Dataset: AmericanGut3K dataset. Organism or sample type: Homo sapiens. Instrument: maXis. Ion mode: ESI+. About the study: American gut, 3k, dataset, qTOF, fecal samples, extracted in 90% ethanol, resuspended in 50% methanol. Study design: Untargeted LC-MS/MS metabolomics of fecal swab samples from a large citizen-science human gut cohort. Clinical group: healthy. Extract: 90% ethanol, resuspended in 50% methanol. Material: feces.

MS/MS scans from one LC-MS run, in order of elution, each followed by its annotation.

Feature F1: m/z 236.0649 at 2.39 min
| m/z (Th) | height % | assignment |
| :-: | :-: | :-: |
| 92.049 | 1.5 | C6H6N+ (C4H4N2O4 lost) |
| 111.043 | 0.5 |  |
| 120.043 | 1.2 | C7H6NO+ (C3H4N2O3 lost) |
| 121.044 | 0.6 |  |
| 123.060 | 0.5 |  |
| 125.020 | 2.0 |  |
| 131.060 | 0.6 |  |
| 133.163 | 0.6 |  |
| 136.014 | 0.6 |  |
| 142.048 | 1.0 | C6H8NO3+ (C4H2N2O lost) |
| 148.039 | 2.5 | C8H6NO2+ (C2H4N2O2 lost) |
| 148.111 | 1.6 |  |
| 152.069 | 0.5 |  |
| 162.065 | 17.4 | C8H8N3O+ (C2H2O3 lost) |
| 163.067 | 1.1 |  |
| 166.047 | 2.3 | C8H8NO3+ (C2H2N2O lost) |
| 175.123 | 1.8 |  |
| 177.051 | 0.8 |  |
| 179.083 | 0.5 |  |
| 181.042 | 0.5 |  |
| 189.954 | 0.6 |  |
| 190.059 | 13.6 | C9H8N3O2+ (CH2O2 lost) |
| 191.062 | 1.8 |  |
| 192.095 | 1.3 |  |
| 193.046 | 0.6 |  |
| 198.120 | 0.9 |  |
| 210.063 | 0.5 |  |
| 218.054 | 20.9 | C10H8N3O3+ (H2O lost) |
| 218.989 | 0.5 |  |
| 219.059 | 2.9 |  |
| 221.041 | 0.7 |  |
| 236.064 | 100.0 | C10H10N3O4+ (precursor) |
-> Likely formula C10H9N3O4 ([M+H]+, ion C10H10N3O4+).

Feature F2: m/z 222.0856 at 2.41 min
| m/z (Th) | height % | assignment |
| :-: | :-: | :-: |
| 84.080 | 1.5 |  |
| 86.096 | 0.6 |  |
| 95.085 | 0.6 |  |
| 110.060 | 0.8 |  |
| 111.041 | 0.8 |  |
| 112.045 | 0.6 |  |
| 119.033 | 0.6 |  |
| 134.030 | 1.2 |  |
| 134.059 | 46.4 | C8H8NO+ (C2H4N2O2 lost) |
| 135.059 | 2.2 |  |
| 137.047 | 0.7 |  |
| 139.107 | 0.6 |  |
| 145.095 | 0.7 |  |
| 153.076 | 0.6 |  |
| 154.089 | 0.9 |  |
| 156.138 | 0.8 |  |
| 163.076 | 0.7 |  |
| 165.051 | 0.7 |  |
| 167.084 | 0.6 |  |
| 169.050 | 0.6 |  |
| 175.116 | 0.7 |  |
| 176.077 | 1.4 |  |
| 178.059 | 1.6 |  |
| 178.121 | 1.5 |  |
| 188.070 | 0.6 |  |
| 192.074 | 0.8 |  |
| 194.081 | 0.6 |  |
| 198.063 | 0.8 |  |
| 199.060 | 0.8 |  |
| 204.030 | 0.7 |  |
| 204.075 | 18.5 | C10H10N3O2+ (H2O lost) |
| 205.079 | 0.6 |  |
| 207.063 | 1.8 |  |
| 216.965 | 0.7 |  |
| 219.898 | 1.0 |  |
| 222.085 | 100.0 | C10H12N3O3+ (precursor) |
-> Composition C10H12N3O3+; not identified further.

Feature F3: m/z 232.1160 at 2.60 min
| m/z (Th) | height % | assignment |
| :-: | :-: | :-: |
| 85.022 | 1.2 |  |
| 85.067 | 2.3 |  |
| 87.042 | 2.5 |  |
| 95.047 | 6.4 | C6H7O+ (C4H11NO4 lost) |
| 96.054 | 1.9 |  |
| 102.054 | 22.7 | C4H8NO2+ (C6H10O3 lost) |
| 113.058 | 56.8 | C6H9O2+ (C4H9NO3 lost) |
| 114.060 | 8.2 |  |
| 118.073 | 1.4 |  |
| 120.064 | 100.0 | C4H10NO3+ (C6H8O2 lost) |
| 121.062 | 3.0 |  |
| 128.068 | 3.9 |  |
| 130.018 | 1.2 |  |
| 148.085 | 1.4 |  |
| 149.138 | 1.6 |  |
| 162.067 | 2.0 |  |
| 164.042 | 1.7 |  |
| 169.094 | 1.4 |  |
| 172.100 | 1.5 |  |
| 173.069 | 2.4 |  |
| 174.051 | 1.2 |  |
| 174.116 | 1.5 |  |
| 186.143 | 1.2 |  |
| 188.065 | 1.7 |  |
| 198.088 | 1.5 |  |
| 204.078 | 1.1 |  |
| 209.088 | 1.9 |  |
| 214.073 | 1.3 |  |
| 214.108 | 3.9 |  |
| 216.079 | 1.7 |  |
| 222.077 | 1.1 |  |
| 232.113 | 28.0 | C10H18NO5+ (precursor) |
-> Likely formula C10H17NO5 ([M+H]+, ion C10H18NO5+).
Ranked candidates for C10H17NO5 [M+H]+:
CC(=CC(=O)N(O)CCCC(=O)O)CCO (in silico): 0.21
not listed: 0.79

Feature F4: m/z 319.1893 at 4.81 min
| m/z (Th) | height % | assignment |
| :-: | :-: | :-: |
| 95.082 | 6.8 |  |
| 107.069 | 5.1 | C4H11O3+ |
| 109.102 | 7.9 |  |
| 122.070 | 5.8 |  |
| 125.095 | 12.1 | C8H13O+ (C11H14O3 lost) |
| 135.070 | 5.6 |  |
| 137.089 | 7.0 |  |
| 143.106 | 7.5 | C8H15O2+ (C11H12O2 lost) |
| 151.075 | 5.6 | C9H11O2+ (C10H16O2 lost) |
| 157.106 | 8.4 |  |
| 162.093 | 5.4 |  |
| 165.090 | 100.0 | C10H13O2+ (C9H14O2 lost) |
| 166.094 | 7.0 |  |
| 171.117 | 8.9 | C13H15+ (C6H12O4 lost) |
| 177.087 | 12.1 |  |
| 188.083 | 8.2 |  |
| 189.094 | 12.1 |  |
| 191.110 | 8.2 |  |
| 199.145 | 6.1 | C15H19+ (C4H8O4 lost) |
| 202.089 | 5.4 |  |
| 203.104 | 39.2 | C13H15O2+ (C6H12O2 lost) |
| 203.130 | 10.0 |  |
| 204.080 | 6.1 |  |
| 211.119 | 6.5 |  |
| 212.112 | 7.2 |  |
| 215.107 | 5.6 |  |
| 224.056 | 5.8 |  |
| 231.143 | 5.8 |  |
| 233.124 | 5.8 |  |
| 257.116 | 7.5 | C16H17O3+ (C3H10O lost) |
| 269.097 | 7.0 |  |
| 283.170 | 9.3 | C19H23O2+ (2 H2O lost) |
| 299.202 | 5.8 |  |
| 301.177 | 34.3 | C19H25O3+ (H2O lost) |
| 302.178 | 12.6 |  |
| 317.197 | 11.7 |  |
-> Composition C19H27O4+; not identified further.

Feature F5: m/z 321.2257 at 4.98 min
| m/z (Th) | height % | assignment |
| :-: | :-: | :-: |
| 89.056 | 1.2 |  |
| 171.136 | 100.0 | C10H19O2+ (C6H14O4 lost) |
| 172.140 | 10.7 |  |
| 177.111 | 1.4 |  |
| 183.173 | 1.2 |  |
| 195.123 | 3.2 |  |
| 262.146 | 1.2 |  |
| 312.226 | 1.1 |  |
-> Likely formula C16H32O6 ([M+H]+, ion C16H33O6+). Likely class: Fatty Acyls.
Ranked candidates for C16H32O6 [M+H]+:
2-[2-[2-(2-hydroxyethoxy)ethoxy]ethoxy]ethyl octanoate, CCCCCCCC(=O)OCCOCCOCCOCCO: 0.46
not listed: 0.54

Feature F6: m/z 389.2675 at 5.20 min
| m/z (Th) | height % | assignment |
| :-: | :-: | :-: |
| 119.085 | 7.3 | C9H11+ |
| 121.099 | 4.9 | C9H13+ |
| 131.085 | 5.9 | C10H11+ |
| 133.100 | 7.6 | C10H13+ |
| 135.115 | 4.4 | C10H15+ |
| 143.083 | 5.0 | C11H11+ |
| 145.099 | 37.4 | C11H13+ |
| 147.115 | 10.1 | C11H15+ |
| 149.130 | 11.3 | C11H17+ |
| 157.099 | 6.5 | C12H13+ |
| 159.116 | 7.6 | C12H15+ |
| 161.131 | 6.0 | C12H17+ |
| 163.145 | 5.0 | C12H19+ |
| 171.116 | 7.1 | C13H15+ |
| 173.130 | 4.0 | C13H17+ |
| 185.129 | 7.0 |  |
| 187.149 | 4.5 |  |
| 199.147 | 13.5 | C15H19+ (C9H18O4 lost) |
| 201.161 | 11.0 | C15H21+ (C9H16O4 lost) |
| 213.161 | 12.1 | C16H21+ (C8H16O4 lost) |
| 215.178 | 19.1 | C16H23+ (C8H14O4 lost) |
| 227.178 | 9.3 | C17H23+ (C7H14O4 lost) |
| 229.157 | 3.9 | C16H21O+ (C8H16O3 lost) |
| 241.194 | 4.5 | C18H25+ (C6H12O4 lost) |
| 245.152 | 8.3 | C16H21O2+ (C8H16O2 lost) |
| 309.257 | 88.0 | C23H33+ (CH4O4 lost) |
| 310.259 | 12.3 |  |
| 319.240 | 8.7 |  |
| 325.252 | 6.7 | C23H33O+ (CH2O2 + H2O lost) |
| 327.268 | 5.8 | C23H35O+ (CH2O3 lost) |
| 337.250 | 26.8 |  |
| 355.261 | 100.0 |  |
| 356.266 | 11.0 |  |
| 371.253 | 4.0 | C24H35O3+ (H2O lost) |
| 373.272 | 78.2 |  |
| 374.273 | 8.4 |  |
-> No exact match. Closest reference: 12-Ketolithocholic acid, CC(CCC(=O)O)C1CCC2C3CCC4CC(O)CCC4(C)C3CC(=O)C12C ([M+H]+ 391.2843), shifted by -2.0157 (-H2). Likely C24H36O4, observed as [M+H]+. Suggests two fewer hydrogens (one more ring or double bond). The scaffold is a hypothesis.

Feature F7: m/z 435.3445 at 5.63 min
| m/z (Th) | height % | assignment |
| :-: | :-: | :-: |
| 91.053 | 4.8 | C7H7+ |
| 119.090 | 5.0 |  |
| 121.103 | 6.3 |  |
| 131.087 | 7.9 |  |
| 133.101 | 8.3 | C10H13+ |
| 145.102 | 10.1 |  |
| 149.133 | 8.9 | C11H17+ |
| 159.115 | 5.1 | C12H15+ |
| 165.128 | 8.2 |  |
| 173.129 | 7.4 |  |
| 177.164 | 7.3 | C13H21+ |
| 185.129 | 5.5 |  |
| 187.145 | 5.7 | C14H19+ |
| 201.162 | 4.8 | C15H21+ |
| 213.161 | 24.7 | C16H21+ |
| 217.152 | 6.4 |  |
| 217.190 | 5.4 |  |
| 227.177 | 7.0 | C17H23+ |
| 285.181 | 7.7 |  |
| 297.206 | 5.1 | C17H29O4+ (C10H18 lost) |
| 329.235 | 5.7 |  |
| 341.278 | 8.0 | C24H37O+ (C3H10O3 lost) |
| 370.203 | 5.0 |  |
| 381.320 | 13.3 |  |
| 387.144 | 5.2 |  |
| 398.282 | 5.4 |  |
| 399.324 | 100.0 | C27H43O2+ (2 H2O lost) |
| 400.329 | 41.0 |  |
| 405.167 | 6.8 |  |
| 415.280 | 6.4 |  |
| 415.315 | 6.1 |  |
| 416.316 | 23.4 |  |
| 417.335 | 89.1 | C27H45O3+ (H2O lost) |
| 418.338 | 23.8 |  |
| 433.264 | 7.7 |  |
| 435.345 | 7.0 | C27H47O4+ (precursor) |
-> Composition C27H47O4+; not identified further.

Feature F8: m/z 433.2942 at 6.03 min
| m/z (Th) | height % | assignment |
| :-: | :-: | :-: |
| 79.050 | 8.3 |  |
| 93.076 | 5.6 |  |
| 95.084 | 8.6 | C7H11+ |
| 107.084 | 12.2 | C8H11+ |
| 121.100 | 22.7 | C9H13+ |
| 123.114 | 6.3 |  |
| 145.103 | 9.4 |  |
| 147.113 | 11.9 |  |
| 149.131 | 13.1 | C11H17+ |
| 177.162 | 97.1 | C13H21+ |
| 178.167 | 6.5 |  |
| 191.138 | 5.8 |  |
| 199.145 | 6.8 | C15H19+ |
| 227.137 | 5.6 |  |
| 233.224 | 5.8 | C17H29+ |
| 235.205 | 10.2 | C16H27O+ (C10H14O4 lost) |
| 237.181 | 7.4 | C15H25O2+ (C11H16O3 lost) |
| 241.155 | 6.5 | C17H21O+ (C9H20O4 lost) |
| 245.154 | 12.7 |  |
| 247.141 | 5.3 |  |
| 247.172 | 7.1 |  |
| 269.191 | 8.7 |  |
| 271.204 | 11.7 | C19H27O+ (C7H14O4 lost) |
| 297.187 | 5.5 |  |
| 309.253 | 15.8 | C23H33+ (C3H8O5 lost) |
| 337.251 | 33.3 | C24H33O+ (C2H8O4 lost) |
| 338.259 | 6.0 |  |
| 355.262 | 100.0 | C24H35O2+ (C2H6O3 lost) |
| 356.263 | 23.0 |  |
| 357.227 | 45.4 |  |
| 358.234 | 7.4 |  |
| 369.291 | 5.9 |  |
| 373.276 | 10.5 |  |
| 397.312 | 6.8 |  |
| 401.305 | 5.3 |  |
| 415.281 | 15.0 | C26H39O4+ (H2O lost) |
-> Composition C26H41O5+; not identified further.

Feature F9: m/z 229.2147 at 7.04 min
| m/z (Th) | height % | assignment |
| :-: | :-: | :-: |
| 83.084 | 12.6 | C6H11+ (C8H18O2 lost) |
| 84.085 | 3.8 |  |
| 85.100 | 14.7 | C6H13+ (C8H16O2 lost) |
| 89.057 | 20.4 |  |
| 93.067 | 6.9 |  |
| 97.101 | 11.6 | C7H13+ (C7H16O2 lost) |
| 101.057 | 5.7 | C5H9O2+ (C9H20 lost) |
| 103.072 | 3.8 |  |
| 121.100 | 8.3 | C9H13+ (C5H16O2 lost) |
| 139.973 | 10.0 |  |
| 149.133 | 11.6 |  |
| 174.102 | 6.4 |  |
| 175.147 | 4.3 |  |
| 181.157 | 3.8 | C12H21O+ (C2H8O lost) |
| 191.177 | 13.8 |  |
| 229.214 | 100.0 | C14H29O2+ (precursor) |
-> Composition C14H29O2+; not identified further. Likely class: Fatty Acyls.

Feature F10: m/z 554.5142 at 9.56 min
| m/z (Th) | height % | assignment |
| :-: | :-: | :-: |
| 81.068 | 4.9 | C6H9+ |
| 98.986 | 4.5 |  |
| 99.076 | 8.4 |  |
| 118.084 | 4.9 | C5H12NO2+ |
| 120.088 | 4.9 |  |
| 125.134 | 4.7 |  |
| 220.992 | 5.6 |  |
| 237.219 | 19.9 | C16H29O+ |
| 247.238 | 8.4 | C18H31+ |
| 252.267 | 17.7 | C17H34N+ |
| 253.276 | 7.3 |  |
| 254.280 | 5.2 | C17H36N+ |
| 263.777 | 6.1 |  |
| 264.004 | 4.7 |  |
| 264.268 | 100.0 | C18H34N+ |
| 265.268 | 29.9 |  |
| 268.262 | 5.1 | C17H34NO+ |
| 280.273 | 5.2 |  |
| 282.281 | 22.0 |  |
| 294.245 | 5.4 |  |
| 299.062 | 4.5 |  |
| 312.252 | 45.5 | C18H34NO3+ |
| 313.253 | 4.9 |  |
| 318.294 | 5.2 |  |
| 330.268 | 24.1 |  |
| 417.094 | 5.1 |  |
| 483.355 | 5.2 |  |
| 506.492 | 8.6 | C33H64NO2+ (CH4O2 lost) |
| 507.496 | 7.7 |  |
| 518.497 | 36.4 |  |
| 519.493 | 11.9 |  |
| 536.420 | 4.7 |  |
| 536.500 | 87.6 | C34H66NO3+ (H2O lost) |
| 537.498 | 27.3 |  |
| 538.525 | 15.7 |  |
| 552.437 | 8.9 |  |
-> Likely formula C34H67NO4 ([M+H]+, ion C34H68NO4+). Likely class: Sphingolipids.
